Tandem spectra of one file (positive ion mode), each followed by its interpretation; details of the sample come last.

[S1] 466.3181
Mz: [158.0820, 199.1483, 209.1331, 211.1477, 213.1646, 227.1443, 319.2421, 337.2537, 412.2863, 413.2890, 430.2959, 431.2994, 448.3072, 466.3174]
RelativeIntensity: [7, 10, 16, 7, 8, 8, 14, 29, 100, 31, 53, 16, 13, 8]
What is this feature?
glycocholic acid, C26H43NO6, [M+H]+, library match (level 2). SMILES CC(CCC(O)=NCC(=O)O)C1CCC2C3C(O)CC4CC(O)CCC4(C)C3CC(O)C12C No standard was run, so an isomer is possible. Eluted at 3.0 min.
Annotated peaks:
  466.3174 = precursor
  448.3072 = C26H42NO5+ loss of H2O
  430.2959 = C26H40NO4+ loss of 2 H2O
  412.2863 = C26H38NO3+ loss of 3 H2O
  337.2537 = C24H33O+
  319.2421 = C24H31+
  227.1443 = C16H19O+
  213.1646 = C16H21+
  211.1477 = C16H19+
  209.1331 = C16H17+
  199.1483 = C15H19+
  158.0820 = C7H12NO3+ (piece *C(C)CCC(O)=NCC(=O)O)

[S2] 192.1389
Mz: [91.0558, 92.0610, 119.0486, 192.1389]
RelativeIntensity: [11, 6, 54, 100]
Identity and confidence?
Ion formula C12H18NO+; adduct and structure open. (p = 1.00). Eluted at 3.2 min.
Annotated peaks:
  192.1389 = precursor
  119.0486 = C8H7O+ loss of C4H11N

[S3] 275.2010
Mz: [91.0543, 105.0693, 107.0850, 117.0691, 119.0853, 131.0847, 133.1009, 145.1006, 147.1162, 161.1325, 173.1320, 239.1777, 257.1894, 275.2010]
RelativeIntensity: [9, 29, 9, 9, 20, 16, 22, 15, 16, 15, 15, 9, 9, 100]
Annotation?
Ion formula C18H27O2+; adduct and structure open. Likely class: Fatty Acyls. (p = 1.00). Eluted at 4.2 min.
Annotated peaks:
  275.2010 = precursor
  257.1894 = C18H25O+ loss of H2O
  239.1777 = C18H23+ loss of 2 H2O
  173.1320 = C13H17+
  161.1325 = C12H17+
  147.1162 = C11H15+
  145.1006 = C11H13+
  133.1009 = C10H13+
  131.0847 = C10H11+
  119.0853 = C9H11+
  117.0691 = C9H9+
  107.0850 = C8H11+
  105.0693 = C8H9+
  91.0543 = C7H7+

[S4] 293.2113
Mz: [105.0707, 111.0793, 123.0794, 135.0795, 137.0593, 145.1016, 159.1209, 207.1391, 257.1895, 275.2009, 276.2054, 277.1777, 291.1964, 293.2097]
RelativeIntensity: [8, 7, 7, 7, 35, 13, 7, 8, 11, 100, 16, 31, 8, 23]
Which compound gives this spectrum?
Ion formula C18H29O3+; adduct and structure open. (p = 0.99). Eluted at 4.3 min.
Annotated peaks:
  293.2097 = precursor
  277.1777 = C17H25O3+ loss of CH4
  275.2009 = C18H27O2+ loss of H2O
  257.1895 = C18H25O+ loss of 2 H2O
  207.1391 = C13H19O2+ loss of C5H10O
  145.1016 = C11H13+
  137.0593 = C8H9O2+
  135.0795 = C9H11O+
  123.0794 = C8H11O+
  111.0793 = C7H11O+
  105.0707 = C8H9+

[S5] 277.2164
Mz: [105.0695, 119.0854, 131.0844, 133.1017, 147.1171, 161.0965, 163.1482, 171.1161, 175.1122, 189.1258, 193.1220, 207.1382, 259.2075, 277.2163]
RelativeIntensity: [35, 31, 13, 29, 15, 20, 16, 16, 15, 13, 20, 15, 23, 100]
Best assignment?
Ion formula C18H29O2+; adduct and structure open. (p = 1.00). Eluted at 5.0 min.
Annotated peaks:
  277.2163 = precursor
  207.1382 = C13H19O2+ loss of C5H10
  193.1220 = C12H17O2+ loss of C6H12
  175.1122 = C12H15O+
  163.1482 = C12H19+
  161.0965 = C11H13O+
  147.1171 = C11H15+
  133.1017 = C10H13+
  131.0844 = C10H11+
  119.0854 = C9H11+
  105.0695 = C8H9+

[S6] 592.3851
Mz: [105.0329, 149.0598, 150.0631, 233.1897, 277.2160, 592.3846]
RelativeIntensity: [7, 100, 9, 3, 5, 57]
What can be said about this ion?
C33H54NO8+; most likely C33H50O8 as [M+NH4]+. No structure assigned. (p = 0.99). Eluted at 8.1 min.
Candidates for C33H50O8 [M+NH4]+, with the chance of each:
  CCCCCCCCc1ccc(OCCOCCOCCOCCOCCOCCOC(=O)c2ccccc2)cc1 (16%)
  CC(C)(C)CC(C)(C)c1ccc(OCCOCCOCCOCCOCCOCCOC(=O)c2ccccc2)cc1 (in silico) (15%)
  something else (69%)
Annotated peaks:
  592.3846 = precursor
  277.2160 = C18H29O2+
  149.0598 = C9H9O2+
  105.0329 = C7H5O+

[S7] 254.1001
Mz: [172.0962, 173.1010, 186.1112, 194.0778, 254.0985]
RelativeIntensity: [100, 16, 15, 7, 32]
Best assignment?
C10H17NNaO5+; most likely C10H17NO5 as [M+Na]+. No structure assigned. (p = 0.91). Eluted at 9.7 min.
Candidates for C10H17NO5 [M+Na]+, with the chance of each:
  2-[acetyl(2-acetyloxyethyl)amino]ethyl acetate, CC(=O)OCCN(CCOC(C)=O)C(C)=O (42%)
  (2-acetamido-3-acetyloxybutyl) acetate, CC(=O)NC(COC(C)=O)C(C)OC(C)=O (4%)
  CC(=O)OCC(COC(C)=O)N(C)C(C)=O (in silico) (3%)
  something else (51%)
Annotated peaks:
  254.0985 = precursor
  194.0778 = C8H13NNaO3+ loss of C2H4O2
  172.0962 = C8H14NO3+ loss of C2H3NaO2

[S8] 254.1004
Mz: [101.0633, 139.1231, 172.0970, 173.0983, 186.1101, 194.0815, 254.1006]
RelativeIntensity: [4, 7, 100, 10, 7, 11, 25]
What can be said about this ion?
C10H17NNaO5+; most likely C10H17NO5 as [M+Na]+. No structure assigned. Likely class: Carboxylic acids and derivatives. (p = 0.91). Eluted at 10.8 min.
Candidates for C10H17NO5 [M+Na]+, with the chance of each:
  2-[acetyl(2-acetyloxyethyl)amino]ethyl acetate, CC(=O)OCCN(CCOC(C)=O)C(C)=O (42%)
  (2-acetamido-3-acetyloxybutyl) acetate, CC(=O)NC(COC(C)=O)C(C)OC(C)=O (4%)
  CC(=O)OCC(COC(C)=O)N(C)C(C)=O (in silico) (3%)
  something else (51%)
Annotated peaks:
  254.1006 = precursor
  194.0815 = C10H12NO3+ loss of H5NaO2
  172.0970 = C8H14NO3+ loss of C2H3NaO2

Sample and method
Sample origin: Cyanobacteria
Instrument: maXis
Study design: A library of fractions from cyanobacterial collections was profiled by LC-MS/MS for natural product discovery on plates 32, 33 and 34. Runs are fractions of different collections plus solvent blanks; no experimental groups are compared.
Study: Cyanobacteria Plate 32 33 34
MassIVE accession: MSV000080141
